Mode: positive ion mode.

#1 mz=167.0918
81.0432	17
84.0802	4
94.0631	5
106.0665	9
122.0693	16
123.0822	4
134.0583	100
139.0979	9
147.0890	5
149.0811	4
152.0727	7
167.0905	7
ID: Tentative composition C7H11N4O+. RT = 0.3 min.
Peak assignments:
  81.0432 = C4H5N2+ loss of C3H6N2O
  84.0802 = C5H10N+ loss of C2HN3O
  94.0631 = C6H8N+ loss of CH3N3O
  122.0693 = C6H8N3+ loss of CH3NO
  139.0979 = C6H11N4+ loss of CO
  149.0811 = C7H9N4+ loss of H2O
  167.0905 = precursor

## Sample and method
Organism or sample type: Staphylococcus aureus
Mass spectrometer: impact
Method: positive polarity, MS2
Medium: RPMI + 10% LB
Strain: LAC
Time: 0.5 h
Study: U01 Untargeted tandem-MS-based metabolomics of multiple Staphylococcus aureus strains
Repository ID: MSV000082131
